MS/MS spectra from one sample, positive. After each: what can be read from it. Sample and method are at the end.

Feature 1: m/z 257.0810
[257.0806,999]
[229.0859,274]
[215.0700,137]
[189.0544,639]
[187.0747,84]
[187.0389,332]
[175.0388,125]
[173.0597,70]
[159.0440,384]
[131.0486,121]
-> The ion is C15H13O4+. Class: Coumarins and derivatives. Estimated probability 1.00. Observed at 5.3 min.
Fragment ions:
- 257.0806 precursor
- 229.0859 C14H13O3+ (loss of CO)
- 215.0700 C13H11O3+ (loss of C2H2O)
- 189.0544 C11H9O3+ (loss of C4H4O)
- 187.0747 C12H11O2+ (loss of C3H2O2)
- 187.0389 C11H7O3+ (loss of C4H6O)
- 175.0388 C10H7O3+ (loss of C5H6O)
- 173.0597 C11H9O2+ (loss of C4H4O2)
- 159.0440 C10H7O2+ (loss of C5H6O2)
- 131.0486 C9H7O+ (loss of C6H6O3)

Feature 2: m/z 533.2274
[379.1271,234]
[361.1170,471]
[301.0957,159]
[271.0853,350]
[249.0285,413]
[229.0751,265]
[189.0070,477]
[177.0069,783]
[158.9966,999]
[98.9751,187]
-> Unassigned. Observed at 4.5 min.

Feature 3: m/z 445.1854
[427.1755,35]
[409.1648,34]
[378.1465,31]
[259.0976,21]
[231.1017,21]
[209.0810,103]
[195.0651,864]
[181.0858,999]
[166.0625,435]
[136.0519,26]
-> The ion is C24H29O8+. Estimated probability 0.95. Observed at 5.7 min.
Fragment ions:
- 209.0810 C11H13O4+
- 195.0651 C10H11O4+
- 181.0858 C10H13O3+
- 166.0625 C9H10O3+•

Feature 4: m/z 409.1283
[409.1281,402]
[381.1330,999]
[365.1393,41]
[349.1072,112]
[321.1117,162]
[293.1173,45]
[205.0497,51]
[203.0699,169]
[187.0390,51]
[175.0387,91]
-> The ion is C23H21O7+. Class: Isoflavonoids. Estimated probability 1.00. Observed at 6.5 min.
Fragment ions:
- 409.1281 precursor
- 381.1330 C22H21O6+ (loss of CO)
- 365.1393 C22H21O5+ (loss of CO2)
- 349.1072 C21H17O5+ (loss of C2H4O2)
- 321.1117 C20H17O4+ (loss of C3H4O3)
- 293.1173 C19H17O3+ (loss of C4H4O4)
- 205.0497 C11H9O4+
- 203.0699 C12H11O3+
- 187.0390 C11H7O3+
- 175.0387 C10H7O3+

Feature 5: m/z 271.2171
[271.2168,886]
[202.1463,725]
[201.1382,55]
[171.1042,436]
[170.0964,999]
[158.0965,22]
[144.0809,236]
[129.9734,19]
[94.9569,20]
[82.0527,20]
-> The ion is C18H27N2+. Estimated probability 1.00. Observed at 4.6 min.
Structure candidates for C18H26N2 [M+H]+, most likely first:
- 0.07 CC(C)=CCC12CCN(C)C1N(C)c1c(C)cccc12 (in silico)
- 0.03 CC(C)=CCC12CCN(C)C1N(C)c1cc(C)ccc12 (in silico)
- 0.90 other
Fragment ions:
- 271.2168 precursor
- 202.1463 C13H18N2+•
- 201.1382 C13H17N2+ (loss of C5H10)
- 171.1042 C12H13N+•
- 170.0964 C12H12N+ (loss of C6H15N)
- 144.0809 C10H10N+ (loss of C8H17N)

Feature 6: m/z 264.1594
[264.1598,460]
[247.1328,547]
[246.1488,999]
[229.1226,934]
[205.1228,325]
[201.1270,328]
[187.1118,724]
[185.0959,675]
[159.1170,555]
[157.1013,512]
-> Level 3: related to the [M+H]+ ion of Cycloheximide, CC1CC(C)C(=O)C(C(O)CC2CC(=O)NC(=O)C2)C1, with -H2O (-18.0106 Da). That gives C15H22NO3+. The link is tentative. Observed at 4.3 min.
Fragment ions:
- 264.1598 precursor
- 247.1328 C15H19O3+ (loss of NH3)
- 246.1488 C15H20NO2+ (loss of H2O)
- 229.1226 C15H17O2+ (loss of H2O + NH3)
- 205.1228 C13H17O2+ (loss of C2H5NO)
- 201.1270 C14H17O+ (loss of CH5NO2)
- 187.1118 C13H15O+ (loss of C2H7NO2)
- 185.0959 C13H13O+ (loss of C2H9NO2)
- 159.1170 C12H15+ (loss of C3H7NO3)
- 157.1013 C12H13+ (loss of C3H9NO3)

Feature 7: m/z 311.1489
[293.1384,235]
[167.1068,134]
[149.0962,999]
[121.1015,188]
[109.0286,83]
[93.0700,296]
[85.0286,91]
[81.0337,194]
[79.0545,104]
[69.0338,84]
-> The ion is C16H23O6+. Estimated probability 1.00. Observed at 4.1 min.
Structure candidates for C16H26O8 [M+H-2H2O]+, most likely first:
- 0.09 CC(C)(O)C1CC=C(C(=O)OCC(O)C(O)C(O)C(O)C=O)CC1
- 0.05 Eucalmaidin a, CC(C)(O)C1CC=C(C(=O)OCC2OC(O)C(O)C(O)C2O)CC1
- 0.86 other
Fragment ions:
- 293.1384 C16H21O5+ (loss of H2O)
- 167.1068 C10H15O2+ (loss of C6H8O4)
- 149.0962 C10H13O+ (loss of C6H10O5)
- 121.1015 C9H13+ (loss of C7H10O6)
- 109.0286 C6H5O2+
- 93.0700 C7H9+
- 85.0286 C4H5O2+
- 81.0337 C5H5O+
- 79.0545 C6H7+
- 69.0338 C4H5O+

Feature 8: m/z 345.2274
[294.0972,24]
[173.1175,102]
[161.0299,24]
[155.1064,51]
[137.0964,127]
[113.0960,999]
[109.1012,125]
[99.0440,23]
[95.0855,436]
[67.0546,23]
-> The ion is C18H33O6+. Estimated probability 0.98. Observed at 4.5 min.
Fragment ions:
- 173.1175 C9H17O3+ (loss of C9H16O3)
- 155.1064 C9H15O2+ (loss of C9H18O4)
- 137.0964 C9H13O+
- 113.0960 C7H13O+
- 109.1012 C8H13+
- 95.0855 C7H11+

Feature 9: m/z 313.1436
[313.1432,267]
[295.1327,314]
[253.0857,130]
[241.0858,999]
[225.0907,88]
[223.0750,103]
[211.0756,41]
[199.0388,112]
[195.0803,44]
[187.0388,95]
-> The ion is C19H21O4+. Estimated probability 1.00. Observed at 4.4 min.
Fragment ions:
- 313.1432 precursor
- 295.1327 C19H19O3+ (loss of H2O)
- 253.0857 C16H13O3+ (loss of C3H8O)
- 241.0858 C15H13O3+ (loss of C4H8O)
- 225.0907 C15H13O2+ (loss of C4H8O2)
- 223.0750 C15H11O2+ (loss of C4H10O2)
- 211.0756 C14H11O2+ (loss of C5H10O2)
- 199.0388 C12H7O3+ (loss of C7H14O)
- 195.0803 C14H11O+ (loss of C5H10O3)
- 187.0388 C11H7O3+ (loss of C8H14O)

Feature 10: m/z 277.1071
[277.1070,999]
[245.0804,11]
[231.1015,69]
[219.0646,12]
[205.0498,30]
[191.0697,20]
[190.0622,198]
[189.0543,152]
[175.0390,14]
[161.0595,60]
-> Likely formula C15H16O5 ([M+H]+, ion C15H17O5+). Class: Coumarins and derivatives. Estimated probability 0.96. Observed at 5.7 min.
Structure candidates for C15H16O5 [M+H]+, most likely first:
- 0.14 COc1cc2oc(=O)ccc2cc1CC(=O)C(C)(C)O (in silico)
- 0.04 C=C(C)C(Cc1cc2ccc(=O)oc2cc1OC)OO
- 0.82 other
Fragment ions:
- 277.1070 precursor
- 245.0804 C14H13O4+ (loss of CH4O)
- 231.1015 C14H15O3+ (loss of CH2O2)
- 219.0646 C12H11O4+ (loss of C3H6O)
- 205.0498 C11H9O4+ (loss of C4H8O)
- 191.0697 C11H11O3+ (loss of C4H6O2)
- 190.0622 C11H10O3+•
- 189.0543 C11H9O3+ (loss of C4H8O2)
- 175.0390 C10H7O3+ (loss of C5H10O2)
- 161.0595 C10H9O2+ (loss of C5H8O3)

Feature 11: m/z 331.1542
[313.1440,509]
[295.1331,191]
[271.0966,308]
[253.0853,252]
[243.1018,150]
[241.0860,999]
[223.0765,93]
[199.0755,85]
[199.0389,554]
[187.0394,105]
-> The ion is C19H23O5+. Class: Coumarins and derivatives. Estimated probability 1.00. Observed at 4.5 min.
Fragment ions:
- 313.1440 C19H21O4+ (loss of H2O)
- 295.1331 C19H19O3+ (loss of 2 H2O)
- 271.0966 C16H15O4+ (loss of C3H8O)
- 253.0853 C16H13O3+ (loss of C3H10O2)
- 243.1018 C15H15O3+ (loss of C4H8O2)
- 241.0860 C15H13O3+ (loss of C4H10O2)
- 199.0755 C13H11O2+ (loss of C6H12O3)
- 199.0389 C12H7O3+ (loss of C7H16O2)
- 187.0394 C11H7O3+ (loss of C8H16O2)

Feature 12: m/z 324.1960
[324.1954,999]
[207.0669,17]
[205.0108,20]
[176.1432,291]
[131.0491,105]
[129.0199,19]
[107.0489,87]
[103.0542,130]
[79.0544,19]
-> Best ion formula, uncertain: C21H26NO2+. Another ion of the same compound would help confirm this. Estimated probability 0.50. Observed at 5.5 min.
Fragment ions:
- 324.1954 precursor
- 176.1432 C12H18N+ (loss of C9H8O2)
- 131.0491 C9H7O+ (loss of C12H19NO)
- 107.0489 C7H7O+
- 103.0542 C8H7+
- 79.0544 C6H7+

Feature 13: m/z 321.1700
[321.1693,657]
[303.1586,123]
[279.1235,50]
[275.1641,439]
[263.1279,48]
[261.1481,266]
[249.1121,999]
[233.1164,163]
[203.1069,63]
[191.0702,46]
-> The ion is C18H25O5+. Estimated probability 0.98. Observed at 5.2 min.
Fragment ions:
- 321.1693 precursor
- 303.1586 C18H23O4+ (loss of H2O)
- 279.1235 C15H19O5+ (loss of C3H6)
- 275.1641 C17H23O3+ (loss of CH2O2)
- 263.1279 C15H19O4+ (loss of C3H6O)
- 261.1481 C16H21O3+ (loss of C2H4O2)
- 249.1121 C14H17O4+ (loss of C4H8O)
- 233.1164 C14H17O3+ (loss of C4H8O2)
- 203.1069 C13H15O2+ (loss of C5H10O3)
- 191.0702 C11H11O3+ (loss of C7H14O2)

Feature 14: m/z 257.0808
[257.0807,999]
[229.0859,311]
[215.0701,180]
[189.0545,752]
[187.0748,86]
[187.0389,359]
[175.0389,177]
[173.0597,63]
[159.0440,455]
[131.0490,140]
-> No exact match. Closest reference: Micromarin F, COc1ccc2ccc(=O)oc2c1CC=C(C)CO ([M+H-H2O]+ 243.1016), shifted by +13.9793 (+O -H2). That gives C15H13O4+. Treat the relationship as a lead only. Observed at 6.5 min.
Fragment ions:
- 257.0807 precursor
- 229.0859 C14H13O3+ (loss of CO)
- 215.0701 C13H11O3+ (loss of C2H2O)
- 189.0545 C11H9O3+ (loss of C4H4O)
- 187.0748 C12H11O2+ (loss of C3H2O2)
- 187.0389 C11H7O3+ (loss of C4H6O)
- 175.0389 C10H7O3+ (loss of C5H6O)
- 173.0597 C11H9O2+ (loss of C4H4O2)
- 159.0440 C10H7O2+ (loss of C5H6O2)
- 131.0490 C9H7O+ (loss of C6H6O3)

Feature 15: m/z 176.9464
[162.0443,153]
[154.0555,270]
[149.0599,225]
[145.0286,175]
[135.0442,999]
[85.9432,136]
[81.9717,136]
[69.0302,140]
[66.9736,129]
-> Unknown. Observed at 6.3 min.

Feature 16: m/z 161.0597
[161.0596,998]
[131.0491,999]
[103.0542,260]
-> The ion is C10H9O2+. May be an in-source fragment. Estimated probability 1.00. Observed at 6.2 min.
Fragment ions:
- 161.0596 precursor
- 131.0491 C9H7O+ (loss of CH2O)
- 103.0542 C8H7+ (loss of C2H2O2)

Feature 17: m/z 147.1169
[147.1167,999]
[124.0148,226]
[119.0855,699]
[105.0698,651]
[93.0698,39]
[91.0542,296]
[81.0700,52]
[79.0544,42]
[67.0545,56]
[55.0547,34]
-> The ion is C11H15+. Estimated probability 1.00. Observed at 5.4 min.
Fragment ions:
- 147.1167 precursor
- 119.0855 C9H11+ (loss of C2H4)
- 105.0698 C8H9+ (loss of C3H6)
- 93.0698 C7H9+ (loss of C4H6)
- 91.0542 C7H7+ (loss of C4H8)
- 81.0700 C6H9+ (loss of C5H6)
- 79.0544 C6H7+ (loss of C5H8)
- 67.0545 C5H7+ (loss of C6H8)
- 55.0547 C4H7+ (loss of C7H8)

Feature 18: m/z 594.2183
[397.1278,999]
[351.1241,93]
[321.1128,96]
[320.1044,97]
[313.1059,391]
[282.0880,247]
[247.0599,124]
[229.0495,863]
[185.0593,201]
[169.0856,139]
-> Neutral formula C28H32O13 ([M+NH4]+); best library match Podophyllotoxin, glucoside, SMILES COc1cc(C2c3cc4c(cc3C(OC3OC(CO)C(O)C(O)C3O)C3COC(=O)C23)OCO4)cc(OC)c1OC. A positional isomer or stereoisomer could give the same spectrum. (Lignan lactones). Observed at 3.5 min.
Fragment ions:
- 397.1278 C22H21O7+ (loss of C6H15NO6)
- 321.1128 C20H17O4+
- 313.1059 C18H17O5+
- 282.0880 C17H14O4+•
- 247.0599 C13H11O5+
- 229.0495 C13H9O4+
- 185.0593 C12H9O2+
- 169.0856 C9H13O3+

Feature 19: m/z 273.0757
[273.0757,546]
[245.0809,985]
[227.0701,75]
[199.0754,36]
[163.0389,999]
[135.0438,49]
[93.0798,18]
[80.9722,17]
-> The ion is C15H13O5+. May be an in-source fragment. Estimated probability 1.00. Observed at 6.5 min.
Fragment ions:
- 273.0757 precursor
- 245.0809 C14H13O4+ (loss of CO)
- 227.0701 C14H11O3+ (loss of CH2O2)
- 163.0389 C9H7O3+ (loss of C6H6O2)
- 135.0438 C8H7O2+ (loss of C7H6O3)

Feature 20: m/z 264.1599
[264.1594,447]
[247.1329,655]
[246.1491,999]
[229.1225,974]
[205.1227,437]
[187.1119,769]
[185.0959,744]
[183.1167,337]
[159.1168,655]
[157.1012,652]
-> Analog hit: 2-[2-(3,5-dimethyl-2-oxocyclohexyl)-6-oxooxan-4-yl]acetamide | CC1CC(C)C(=O)C(C2CC(CC(N)=O)CC(=O)O2)C1 | [M+H]+ | delta -18.0106 | -H2O. That gives C15H22NO3+. The formula is firmer than the structure. Observed at 4.8 min.
Fragment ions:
- 264.1594 precursor
- 247.1329 C15H19O3+ (loss of NH3)
- 246.1491 C15H20NO2+ (loss of H2O)
- 229.1225 C15H17O2+ (loss of H2O + NH3)
- 205.1227 C13H17O2+ (loss of C2H5NO)
- 187.1119 C13H15O+ (loss of C2H7NO2)
- 185.0959 C13H13O+ (loss of C2H9NO2)
- 183.1167 C14H15+ (loss of CH7NO3)
- 159.1168 C12H15+ (loss of C3H7NO3)
- 157.1012 C12H13+ (loss of C3H9NO3)

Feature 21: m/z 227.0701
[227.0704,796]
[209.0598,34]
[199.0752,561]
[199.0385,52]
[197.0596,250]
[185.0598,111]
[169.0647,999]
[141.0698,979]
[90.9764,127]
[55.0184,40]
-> The ion is C14H11O3+. Estimated probability 0.99. Observed at 6.3 min.
Fragment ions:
- 227.0704 precursor
- 199.0752 C13H11O2+ (loss of CO)
- 199.0385 C12H7O3+ (loss of C2H4)
- 197.0596 C13H9O2+ (loss of CH2O)
- 185.0598 C12H9O2+ (loss of C2H2O)
- 169.0647 C12H9O+ (loss of C2H2O2)
- 141.0698 C11H9+ (loss of C3H2O3)

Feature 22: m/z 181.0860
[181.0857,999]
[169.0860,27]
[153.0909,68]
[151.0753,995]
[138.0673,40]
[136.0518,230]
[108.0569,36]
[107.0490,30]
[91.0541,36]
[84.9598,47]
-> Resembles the [M+H]+ spectrum of (3,5-dimethoxyphenyl)methan-1-ol (COc1cc(CO)cc(OC)c1, m/z 169.0859); the precursor differs by +C. Ion C10H13O3+, neutral C10H12O3. Treat the relationship as a lead only. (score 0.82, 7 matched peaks). Observed at 5.5 min.
Fragment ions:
- 181.0857 precursor
- 151.0753 C9H11O2+ (loss of CH2O)
- 136.0518 C8H8O2+•
- 107.0490 C7H7O+ (loss of C3H6O2)
- 91.0541 C7H7+ (loss of C3H6O3)

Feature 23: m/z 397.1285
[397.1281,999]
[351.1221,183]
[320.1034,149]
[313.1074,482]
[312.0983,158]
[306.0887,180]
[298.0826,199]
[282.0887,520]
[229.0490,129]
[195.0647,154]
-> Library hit: Podophyllotoxin; C22H22O8; [M+H-H2O]+; COc1cc(C2c3cc4c(cc3C(O)C3COC(=O)C23)OCO4)cc(OC)c1OC. Observed at 3.7 min.
Fragment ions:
- 397.1281 precursor
- 351.1221 C21H19O5+ (loss of CH2O2)
- 320.1034 C20H16O4+•
- 313.1074 C18H17O5+ (loss of C4H4O2)
- 312.0983 C18H16O5+•
- 306.0887 C19H14O4+•
- 298.0826 C17H14O5+•
- 282.0887 C17H14O4+•
- 229.0490 C13H9O4+ (loss of C9H12O3)
- 195.0647 C10H11O4+

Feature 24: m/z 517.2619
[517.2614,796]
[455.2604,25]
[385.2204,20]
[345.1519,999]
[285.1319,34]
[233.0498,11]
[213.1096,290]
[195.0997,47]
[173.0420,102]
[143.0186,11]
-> Likely formula C23H42O11 ([M+Na]+, ion C23H42NaO11+). Estimated probability 0.98. Observed at 4.5 min.
Structure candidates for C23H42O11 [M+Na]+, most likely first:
- 0.11 CCC(C)C(CC(O)CC(=O)O)OC(=O)CC(O)CC(OC1OC(CO)C(O)C1O)C(C)CC
- 0.89 other
Fragment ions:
- 517.2614 precursor
- 345.1519 C14H26NaO8+ (loss of C9H16O3)
- 213.1096 C9H18NaO4+
- 195.0997 C9H16NaO3+
- 173.0420 C5H10NaO5+

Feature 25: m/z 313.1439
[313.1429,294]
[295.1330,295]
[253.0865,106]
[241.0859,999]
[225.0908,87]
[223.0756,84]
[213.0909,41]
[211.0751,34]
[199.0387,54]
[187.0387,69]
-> The ion is C19H21O4+. Class: Coumarins and derivatives. Estimated probability 1.00. Observed at 3.9 min.
Fragment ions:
- 313.1429 precursor
- 295.1330 C19H19O3+ (loss of H2O)
- 253.0865 C16H13O3+ (loss of C3H8O)
- 241.0859 C15H13O3+ (loss of C4H8O)
- 225.0908 C15H13O2+ (loss of C4H8O2)
- 223.0756 C15H11O2+ (loss of C4H10O2)
- 213.0909 C14H13O2+ (loss of C5H8O2)
- 199.0387 C12H7O3+ (loss of C7H14O)
- 187.0387 C11H7O3+ (loss of C8H14O)

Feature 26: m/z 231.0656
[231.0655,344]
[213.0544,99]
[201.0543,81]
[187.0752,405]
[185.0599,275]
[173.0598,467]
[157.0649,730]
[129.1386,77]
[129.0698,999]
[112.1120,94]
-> The ion is C13H11O4+. Estimated probability 1.00. Observed at 3.7 min.
Structure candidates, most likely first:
- 0.29 O=C1OCC2C1Cc1cc3c(cc1C2O)OCO3 as [M+H-H2O]+
- 0.05 O=C1OCC2Cc3cc4c(cc3C=C12)OCO4 as [M+H]+ (in silico)
- 0.66 other
Fragment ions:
- 231.0655 precursor
- 213.0544 C13H9O3+ (loss of H2O)
- 201.0543 C12H9O3+ (loss of CH2O)
- 187.0752 C12H11O2+ (loss of CO2)
- 185.0599 C12H9O2+ (loss of CH2O2)
- 173.0598 C11H9O2+ (loss of C2H2O2)
- 157.0649 C11H9O+ (loss of C2H2O3)
- 129.0698 C10H9+ (loss of C3H2O4)

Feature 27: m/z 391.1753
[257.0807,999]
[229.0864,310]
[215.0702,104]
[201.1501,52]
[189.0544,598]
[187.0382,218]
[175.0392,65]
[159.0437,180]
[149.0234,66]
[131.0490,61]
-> Likely formula C21H26O7 ([M+H]+, ion C21H27O7+). Class: Coumarins and derivatives. Estimated probability 0.98. Observed at 6.5 min.
Structure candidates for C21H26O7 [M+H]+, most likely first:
- 0.22 C=C(COC(=O)CC(C)C)C(O)C(OC)c1c(OC)ccc2ccc(=O)oc12
- 0.03 COc1ccc2ccc(=O)oc2c1C(OC)C(=O)C(C)(C)OC(=O)CC(C)C (in silico)
- 0.75 other
Fragment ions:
- 257.0807 C15H13O4+ (loss of C6H14O3)
- 229.0864 C14H13O3+ (loss of C7H14O4)
- 215.0702 C13H11O3+ (loss of C8H16O4)
- 189.0544 C11H9O3+
- 187.0382 C11H7O3+
- 175.0392 C10H7O3+
- 159.0437 C10H7O2+
- 149.0234 C8H5O3+
- 131.0490 C9H7O+

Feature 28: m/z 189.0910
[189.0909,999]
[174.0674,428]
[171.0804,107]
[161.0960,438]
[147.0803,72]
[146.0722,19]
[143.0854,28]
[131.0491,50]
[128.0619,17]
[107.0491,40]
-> The ion is C12H13O2+. Estimated probability 1.00. Observed at 6.1 min.
Fragment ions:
- 189.0909 precursor
- 174.0674 C11H10O2+•
- 171.0804 C12H11O+ (loss of H2O)
- 161.0960 C11H13O+ (loss of CO)
- 147.0803 C10H11O+ (loss of C2H2O)
- 143.0854 C11H11+ (loss of CH2O2)
- 131.0491 C9H7O+ (loss of C3H6O)
- 107.0491 C7H7O+ (loss of C5H6O)

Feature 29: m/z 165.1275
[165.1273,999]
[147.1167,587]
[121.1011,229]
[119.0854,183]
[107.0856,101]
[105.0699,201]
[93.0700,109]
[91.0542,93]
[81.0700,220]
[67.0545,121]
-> The ion is C11H17O+. Class: Organooxygen compounds. Estimated probability 1.00. Observed at 5.4 min.
Fragment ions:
- 165.1273 precursor
- 147.1167 C11H15+ (loss of H2O)
- 121.1011 C9H13+ (loss of C2H4O)
- 119.0854 C9H11+ (loss of C2H6O)
- 107.0856 C8H11+ (loss of C3H6O)
- 105.0699 C8H9+ (loss of C3H8O)
- 93.0700 C7H9+ (loss of C4H8O)
- 91.0542 C7H7+ (loss of C4H10O)
- 81.0700 C6H9+ (loss of C5H8O)
- 67.0545 C5H7+ (loss of C6H10O)

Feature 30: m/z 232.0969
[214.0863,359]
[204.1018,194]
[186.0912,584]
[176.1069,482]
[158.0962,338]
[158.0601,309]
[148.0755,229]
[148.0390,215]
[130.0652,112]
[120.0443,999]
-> The ion is C13H14NO3+. Estimated probability 0.95. Observed at 5.6 min.
Structure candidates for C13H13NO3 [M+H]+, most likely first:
- 0.07 O=C(O)C1Nc2c(O)cccc2C2C=CCC12
- 0.03 3,4,5,6-tetrahydro-1H-1-benzazecine-2,7,8-trione, O=C1CCCCC(=O)C(=O)c2ccccc2N1
- 0.90 other
Fragment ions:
- 214.0863 C13H12NO2+ (loss of H2O)
- 204.1018 C12H14NO2+ (loss of CO)
- 186.0912 C12H12NO+ (loss of CH2O2)
- 176.1069 C11H14NO+ (loss of C2O2)
- 158.0962 C11H12N+ (loss of C2H2O3)
- 158.0601 C10H8NO+ (loss of C3H6O2)
- 148.0755 C9H10NO+ (loss of C4H4O2)
- 148.0390 C8H6NO2+ (loss of C5H8O)
- 130.0652 C9H8N+ (loss of C4H6O3)
- 120.0443 C7H6NO+ (loss of C6H8O2)

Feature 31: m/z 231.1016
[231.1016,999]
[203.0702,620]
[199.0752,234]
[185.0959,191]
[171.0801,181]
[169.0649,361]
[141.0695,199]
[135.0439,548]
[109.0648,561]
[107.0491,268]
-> The ion is C14H15O3+. May be an in-source fragment. Estimated probability 0.99. Observed at 6.3 min.
Fragment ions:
- 231.1016 precursor
- 203.0702 C12H11O3+ (loss of C2H4)
- 199.0752 C13H11O2+ (loss of CH4O)
- 185.0959 C13H13O+ (loss of CH2O2)
- 171.0801 C12H11O+ (loss of C2H4O2)
- 169.0649 C12H9O+ (loss of C2H6O2)
- 141.0695 C11H9+ (loss of C3H6O3)
- 135.0439 C8H7O2+ (loss of C6H8O)
- 109.0648 C7H9O+ (loss of C7H6O2)
- 107.0491 C7H7O+ (loss of C7H8O2)

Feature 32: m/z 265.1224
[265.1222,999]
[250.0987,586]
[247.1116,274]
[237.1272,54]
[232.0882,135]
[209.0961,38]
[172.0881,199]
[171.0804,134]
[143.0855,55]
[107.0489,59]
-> The ion is C18H17O2+. Estimated probability 1.00. Observed at 6.1 min.
Fragment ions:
- 265.1222 precursor
- 250.0987 C17H14O2+•
- 247.1116 C18H15O+ (loss of H2O)
- 237.1272 C17H17O+ (loss of CO)
- 232.0882 C17H12O+•
- 209.0961 C15H13O+ (loss of C3H4O)
- 172.0881 C12H12O+•
- 171.0804 C12H11O+ (loss of C6H6O)
- 143.0855 C11H11+ (loss of C7H6O2)
- 107.0489 C7H7O+ (loss of C11H10O)

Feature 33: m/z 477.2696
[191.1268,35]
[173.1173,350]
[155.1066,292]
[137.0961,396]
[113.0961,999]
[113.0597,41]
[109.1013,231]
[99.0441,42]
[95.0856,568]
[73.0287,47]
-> The ion is C23H41O10+. Estimated probability 0.96. Observed at 4.5 min.
Fragment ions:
- 173.1173 C9H17O3+
- 155.1066 C9H15O2+
- 137.0961 C9H13O+
- 113.0961 C7H13O+
- 113.0597 C6H9O2+
- 109.1013 C8H13+
- 99.0441 C5H7O2+
- 95.0856 C7H11+
- 73.0287 C3H5O2+

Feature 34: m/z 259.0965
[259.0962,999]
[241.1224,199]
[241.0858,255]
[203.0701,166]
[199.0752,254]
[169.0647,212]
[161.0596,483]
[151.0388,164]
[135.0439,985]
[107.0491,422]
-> The ion is C15H15O4+. Estimated probability 1.00. Observed at 6.2 min.
Structure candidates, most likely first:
- 0.30 7,8-dihydromethysticin, COC1=CC(=O)OC(CCc2ccc3c(c2)OCO3)C1 as [M+H-H2O]+
- 0.06 COC1=CC(=O)CC12CCc1cccc(O)c1C2=O as [M+H]+
- 0.64 other
Fragment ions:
- 259.0962 precursor
- 241.0858 C15H13O3+ (loss of H2O)
- 203.0701 C12H11O3+ (loss of C3H4O)
- 199.0752 C13H11O2+ (loss of C2H4O2)
- 169.0647 C12H9O+ (loss of C3H6O3)
- 161.0596 C10H9O2+ (loss of C5H6O2)
- 151.0388 C8H7O3+ (loss of C7H8O)
- 135.0439 C8H7O2+ (loss of C7H8O2)
- 107.0491 C7H7O+ (loss of C8H8O3)

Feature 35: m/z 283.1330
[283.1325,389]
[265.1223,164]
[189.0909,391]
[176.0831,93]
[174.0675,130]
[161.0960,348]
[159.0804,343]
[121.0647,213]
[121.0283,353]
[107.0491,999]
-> The ion is C18H19O3+. Estimated probability 1.00. Observed at 6.1 min.
Fragment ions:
- 283.1325 precursor
- 265.1223 C18H17O2+ (loss of H2O)
- 189.0909 C12H13O2+ (loss of C6H6O)
- 174.0675 C11H10O2+•
- 161.0960 C11H13O+ (loss of C7H6O2)
- 159.0804 C11H11O+ (loss of C7H8O2)
- 121.0647 C8H9O+ (loss of C10H10O2)
- 121.0283 C7H5O2+ (loss of C11H14O)
- 107.0491 C7H7O+ (loss of C11H12O2)

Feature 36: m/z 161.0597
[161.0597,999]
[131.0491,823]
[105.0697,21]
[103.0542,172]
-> The ion is C10H9O2+. Estimated probability 1.00. Observed at 5.7 min.
Fragment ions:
- 161.0597 precursor
- 131.0491 C9H7O+ (loss of CH2O)
- 103.0542 C8H7+ (loss of C2H2O2)

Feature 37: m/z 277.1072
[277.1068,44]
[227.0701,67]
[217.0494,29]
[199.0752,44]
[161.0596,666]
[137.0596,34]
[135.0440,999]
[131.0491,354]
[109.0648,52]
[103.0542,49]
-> [M+H]+, C15H16O5, COC1=CC(=O)OC(CCc2ccc3c(c2)OCO3)C1, 7,8-dihydromethysticin [level 2]. Observed at 6.2 min.
Fragment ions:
- 277.1068 precursor
- 227.0701 C14H11O3+ (loss of CH6O2)
- 217.0494 C12H9O4+ (loss of C3H8O)
- 199.0752 C13H11O2+ (loss of C2H6O3)
- 161.0596 C10H9O2+ (loss of C5H8O3)
- 137.0596 C8H9O2+ (*Cc1ccc2c(c1)OCO2)
- 135.0440 C8H7O2+ methylenedioxybenzyl or methoxybenzoyl
- 131.0491 C9H7O+ (loss of C6H10O4)
- 109.0648 C7H9O+ (loss of C8H8O4)
- 103.0542 C8H7+ (loss of C7H10O5)

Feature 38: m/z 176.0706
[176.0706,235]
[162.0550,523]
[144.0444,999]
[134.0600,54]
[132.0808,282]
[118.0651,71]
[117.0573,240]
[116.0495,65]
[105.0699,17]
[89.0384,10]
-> Likely formula C10H9NO2 ([M+H]+, ion C10H10NO2+). Estimated probability 0.99. Observed at 4.1 min.
Fragment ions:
- 176.0706 precursor
- 162.0550 C9H8NO2+ (loss of CH2)
- 144.0444 C9H6NO+ (loss of CH4O)
- 134.0600 C8H8NO+ (loss of C2H2O)
- 132.0808 C9H10N+ (loss of CO2)
- 118.0651 C8H8N+ (loss of C2H2O2)
- 117.0573 C8H7N+•
- 116.0495 C8H6N+ (loss of C2H4O2)

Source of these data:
Instrument: Q Exactive
Preparation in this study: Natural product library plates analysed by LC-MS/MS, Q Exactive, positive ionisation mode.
Material: natural product library plate
Method: Q Exactive, positive mode
Study: NIH NPAC ACONN Natural Products - Q-Exactive - Positive
Tags: Natural Products
MassIVE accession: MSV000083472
